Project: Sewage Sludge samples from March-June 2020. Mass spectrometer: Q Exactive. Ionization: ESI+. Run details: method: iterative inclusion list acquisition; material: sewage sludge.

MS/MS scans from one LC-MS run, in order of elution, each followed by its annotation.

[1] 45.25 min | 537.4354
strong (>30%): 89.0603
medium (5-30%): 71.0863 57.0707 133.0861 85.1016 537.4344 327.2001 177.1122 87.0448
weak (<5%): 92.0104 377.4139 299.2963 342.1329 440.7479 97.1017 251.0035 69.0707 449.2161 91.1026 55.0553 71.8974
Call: Ion C29H61O8+, likely [M+H]+ of C29H60O8; structure open. Confidence 0.98.
Assigned peaks: 57.0707: C4H9+ | 69.0707: C5H9+ | 71.0863: C5H11+ | 85.1016: C6H13+ | 87.0448: C4H7O2+ | 97.1017: C7H13+ | 299.2963: C19H39O2+ | 537.4344: C29H61O8+ precursor
Chance of each structure for C29H60O8 [M+H]+: CCCCCCCCCCCCCCCOCCOCCOCCOCCOCCOCCOCCO: 0.47 | CC(C)CCCC(C)CCCC(C)CCOCCOCCOCCOCCOCCOCCOCCO: 0.04 | something else: 0.49

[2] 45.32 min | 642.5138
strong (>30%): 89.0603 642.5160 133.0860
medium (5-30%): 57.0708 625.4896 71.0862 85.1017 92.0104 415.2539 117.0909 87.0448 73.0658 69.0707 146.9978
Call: Ion C33H72NO10+, likely [M+NH4]+ of C33H68O10; structure open. Confidence 0.95.
Assigned peaks: 57.0708: C4H9+ | 69.0707: C5H9+ | 71.0862: C5H11+ | 73.0658: C4H9O+ | 85.1017: C6H13+ | 87.0448: C4H7O2+ | 89.0603: C4H9O2+ | 117.0909: C6H13O2+ | 133.0860: C6H13O3+ | 415.2539: C18H39O10+ | 625.4896: C33H69O10+ (NH3 lost) | 642.5160: C33H72NO10+ precursor
Chance of each structure for C33H68O10 [M+NH4]+: CCCCCCCCCCCCCCCOCCOCCOCCOCCOCCOCCOCCOCCOCCO: 0.30 | something else: 0.70

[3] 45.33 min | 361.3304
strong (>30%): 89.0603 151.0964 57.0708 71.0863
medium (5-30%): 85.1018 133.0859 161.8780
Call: Ion C21H45O4+, likely [M+H]+ of C21H44O4; structure open. Confidence 0.98.
Assigned peaks: 57.0708: C4H9+ | 71.0863: C5H11+ | 85.1018: C6H13+ | 151.0964: C6H15O4+
Chance of each structure for C21H44O4 [M+H]+: 2-[2-(2-pentadecoxyethoxy)ethoxy]ethanol, CCCCCCCCCCCCCCCOCCOCCOCCO: 0.60 | something else: 0.40

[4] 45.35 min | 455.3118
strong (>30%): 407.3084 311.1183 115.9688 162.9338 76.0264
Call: No annotation.

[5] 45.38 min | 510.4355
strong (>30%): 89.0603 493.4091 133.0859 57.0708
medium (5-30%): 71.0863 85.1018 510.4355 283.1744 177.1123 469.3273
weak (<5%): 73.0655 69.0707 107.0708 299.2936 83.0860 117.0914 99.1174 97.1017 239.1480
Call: Ion C27H60NO7+, likely [M+NH4]+ of C27H56O7; structure open. Likely class: Organooxygen compounds. Confidence 0.99.
Assigned peaks: 57.0708: C4H9+ | 71.0863: C5H11+ | 73.0655: C4H9O+ | 85.1018: C6H13+ | 510.4355: C27H60NO7+ precursor
Chance of each structure for C27H56O7 [M+NH4]+: CCCCCCCCCCCCCCCOCCOCCOCCOCCOCCOCCO: 0.57 | something else: 0.43

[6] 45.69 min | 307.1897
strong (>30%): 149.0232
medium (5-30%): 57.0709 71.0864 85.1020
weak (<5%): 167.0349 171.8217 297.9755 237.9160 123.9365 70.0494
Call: Ion C18H27O4+, likely [M+H]+ of C18H26O4; structure open. Likely class: Benzene and substituted derivatives. Confidence 0.99.
Assigned peaks: 57.0709: C4H9+ | 71.0864: C5H11+ | 85.1020: C6H13+ | 149.0232: C8H5O3+ (C10H22O lost) | 167.0349: C8H7O4+ (C10H20 lost)

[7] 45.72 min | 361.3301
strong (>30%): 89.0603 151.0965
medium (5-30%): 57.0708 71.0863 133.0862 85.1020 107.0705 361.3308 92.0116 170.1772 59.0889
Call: Ion C21H45O4+, likely [M+H]+ of C21H44O4; structure open. Confidence 0.98.
Assigned peaks: 57.0708: C4H9+ | 71.0863: C5H11+ | 85.1020: C6H13+ | 107.0705: C4H11O3+ | 151.0965: C6H15O4+ | 361.3308: C21H45O4+ precursor
Chance of each structure for C21H44O4 [M+H]+: 2-[2-(2-pentadecoxyethoxy)ethoxy]ethanol, CCCCCCCCCCCCCCCOCCOCCOCCO: 0.60 | something else: 0.40

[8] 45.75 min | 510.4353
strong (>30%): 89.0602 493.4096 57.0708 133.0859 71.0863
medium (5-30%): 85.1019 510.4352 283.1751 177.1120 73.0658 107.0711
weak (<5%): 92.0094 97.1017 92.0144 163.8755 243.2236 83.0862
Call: Ion C27H60NO7+, likely [M+NH4]+ of C27H56O7; structure open. Confidence 0.99.
Assigned peaks: 57.0708: C4H9+ | 71.0863: C5H11+ | 73.0658: C4H9O+ | 85.1019: C6H13+ | 97.1017: C7H13+ | 107.0711: C4H11O3+ | 283.1751: C12H27O7+ | 510.4352: C27H60NO7+ precursor
Chance of each structure for C27H56O7 [M+NH4]+: CCCCCCCCCCCCCCCOCCOCCOCCOCCOCCOCCO: 0.57 | something else: 0.43

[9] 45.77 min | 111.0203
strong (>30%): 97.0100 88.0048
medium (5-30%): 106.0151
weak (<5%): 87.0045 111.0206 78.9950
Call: Unknown.

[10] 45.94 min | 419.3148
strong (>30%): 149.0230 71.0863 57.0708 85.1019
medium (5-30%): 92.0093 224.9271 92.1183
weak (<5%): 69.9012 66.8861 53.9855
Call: Unassigned.

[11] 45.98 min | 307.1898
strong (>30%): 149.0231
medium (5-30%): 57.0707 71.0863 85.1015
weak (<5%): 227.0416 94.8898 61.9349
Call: Ion C18H27O4+, likely [M+H]+ of C18H26O4; structure open. Likely class: Benzene and substituted derivatives. Confidence 0.99.
Assigned peaks: 57.0707: C4H9+ | 71.0863: C5H11+ | 85.1015: C6H13+ | 149.0231: C8H5O3+ (C10H22O lost)

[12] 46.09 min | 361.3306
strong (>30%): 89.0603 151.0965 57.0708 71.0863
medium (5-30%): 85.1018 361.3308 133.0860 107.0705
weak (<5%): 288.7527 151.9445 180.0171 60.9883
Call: Ion C21H45O4+, likely [M+H]+ of C21H44O4; structure open. Likely class: Organooxygen compounds. Confidence 0.99.
Assigned peaks: 57.0708: C4H9+ | 71.0863: C5H11+ | 85.1018: C6H13+ | 107.0705: C4H11O3+ | 151.0965: C6H15O4+ | 361.3308: C21H45O4+ precursor
Chance of each structure for C21H44O4 [M+H]+: 2-[2-(2-pentadecoxyethoxy)ethoxy]ethanol, CCCCCCCCCCCCCCCOCCOCCOCCO: 0.60 | something else: 0.40

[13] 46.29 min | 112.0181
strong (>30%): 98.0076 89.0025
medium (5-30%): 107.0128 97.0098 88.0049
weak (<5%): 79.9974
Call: Not annotated.

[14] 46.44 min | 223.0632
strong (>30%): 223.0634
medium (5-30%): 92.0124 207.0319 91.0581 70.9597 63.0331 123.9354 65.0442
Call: Unknown.

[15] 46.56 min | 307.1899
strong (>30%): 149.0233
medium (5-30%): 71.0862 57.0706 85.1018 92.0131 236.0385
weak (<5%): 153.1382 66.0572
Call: Ion C18H27O4+, likely [M+H]+ of C18H26O4; structure open. Confidence 0.99.
Assigned peaks: 57.0706: C4H9+ | 71.0862: C5H11+ | 85.1018: C6H13+ | 149.0233: C8H5O3+ (C10H22O lost)

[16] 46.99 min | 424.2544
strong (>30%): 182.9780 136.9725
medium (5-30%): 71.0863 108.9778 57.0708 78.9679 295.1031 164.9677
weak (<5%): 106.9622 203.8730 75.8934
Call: Ion C20H42NO4S2+, likely [M+NH4]+ of C20H38O4S2; structure open. Confidence 0.93.
Assigned peaks: 57.0708: C4H9+ | 71.0863: C5H11+ | 78.9679: CH3S2+ | 106.9622: C2H3OS2+ | 108.9778: C2H5OS2+ | 136.9725: C3H5O2S2+ | 164.9677: C4H5O3S2+ | 182.9780: C4H7O4S2+
Chance of each structure for C20H38O4S2 [M+NH4]+: CCCCC(CC)COC(=O)CSSCC(=O)OCC(CC)CCCC: 0.21 | CC(C)CCCCCOC(=O)CSSCC(=O)OCCCCCC(C)C: 0.07 | octyl 2-[(2-octoxy-2-oxoethyl)disulfanyl]acetate, CCCCCCCCOC(=O)CSSCC(=O)OCCCCCCCC: 0.04 | CCCCCC(CC)OC(=O)CSSCC(=O)OC(CC)CCCCC: 0.04 | something else: 0.64

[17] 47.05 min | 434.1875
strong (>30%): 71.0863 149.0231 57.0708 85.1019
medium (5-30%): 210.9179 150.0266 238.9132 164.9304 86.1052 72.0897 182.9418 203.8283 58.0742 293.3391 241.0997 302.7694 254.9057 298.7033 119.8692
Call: Unassigned.

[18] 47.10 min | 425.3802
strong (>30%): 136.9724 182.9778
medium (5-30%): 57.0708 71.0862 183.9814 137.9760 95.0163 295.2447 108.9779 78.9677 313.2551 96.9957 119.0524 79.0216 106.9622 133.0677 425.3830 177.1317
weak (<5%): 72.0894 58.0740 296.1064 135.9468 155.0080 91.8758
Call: No confident match or formula.

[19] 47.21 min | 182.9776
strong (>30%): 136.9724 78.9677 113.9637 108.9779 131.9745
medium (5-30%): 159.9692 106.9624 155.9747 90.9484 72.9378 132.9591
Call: Ion C4H7O4S2+, likely [M+H]+ of C4H6O4S2; structure open. Confidence 0.95.
Assigned peaks: 78.9677: CH3S2+ (C3H4O4 lost) | 106.9624: C2H3OS2+ (C2H4O3 lost) | 108.9779: C2H5OS2+ (C2H2O3 lost) | 132.9591: C3HO4S+ (CH6S lost) | 136.9724: C3H5O2S2+ (CH2O2 lost)
Chance of each structure for C4H6O4S2 [M+H]+: 2-(carboxymethyldisulfanyl)acetic acid, O=C(O)CSSCC(=O)O: 0.40 | something else: 0.60

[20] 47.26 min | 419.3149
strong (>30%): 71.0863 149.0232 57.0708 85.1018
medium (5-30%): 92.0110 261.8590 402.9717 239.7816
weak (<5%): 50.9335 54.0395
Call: No confident match or formula.

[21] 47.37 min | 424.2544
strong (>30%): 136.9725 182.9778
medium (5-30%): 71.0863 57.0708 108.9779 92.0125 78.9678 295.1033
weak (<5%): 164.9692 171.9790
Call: Ion C20H42NO4S2+, likely [M+NH4]+ of C20H38O4S2; structure open. Confidence 0.93.
Assigned peaks: 57.0708: C4H9+ | 71.0863: C5H11+ | 78.9678: CH3S2+ | 108.9779: C2H5OS2+ | 136.9725: C3H5O2S2+ | 182.9778: C4H7O4S2+ | 295.1033: C12H23O4S2+ (C8H19N lost)
Chance of each structure for C20H38O4S2 [M+NH4]+: CCCCC(CC)COC(=O)CSSCC(=O)OCC(CC)CCCC: 0.21 | CC(C)CCCCCOC(=O)CSSCC(=O)OCCCCCC(C)C: 0.07 | octyl 2-[(2-octoxy-2-oxoethyl)disulfanyl]acetate, CCCCCCCCOC(=O)CSSCC(=O)OCCCCCCCC: 0.04 | CCCCCC(CC)OC(=O)CSSCC(=O)OC(CC)CCCCC: 0.04 | something else: 0.64

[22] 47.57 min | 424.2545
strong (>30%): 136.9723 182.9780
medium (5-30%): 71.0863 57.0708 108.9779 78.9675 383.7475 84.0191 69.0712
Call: Ion C20H42NO4S2+, likely [M+NH4]+ of C20H38O4S2; structure open. Confidence 0.92.
Assigned peaks: 57.0708: C4H9+ | 71.0863: C5H11+ | 78.9675: CH3S2+ | 108.9779: C2H5OS2+ | 136.9723: C3H5O2S2+ | 182.9780: C4H7O4S2+
Chance of each structure for C20H38O4S2 [M+NH4]+: CCCCC(CC)COC(=O)CSSCC(=O)OCC(CC)CCCC: 0.21 | CC(C)CCCCCOC(=O)CSSCC(=O)OCCCCCC(C)C: 0.07 | octyl 2-[(2-octoxy-2-oxoethyl)disulfanyl]acetate, CCCCCCCCOC(=O)CSSCC(=O)OCCCCCCCC: 0.04 | CCCCCC(CC)OC(=O)CSSCC(=O)OC(CC)CCCCC: 0.04 | something else: 0.64
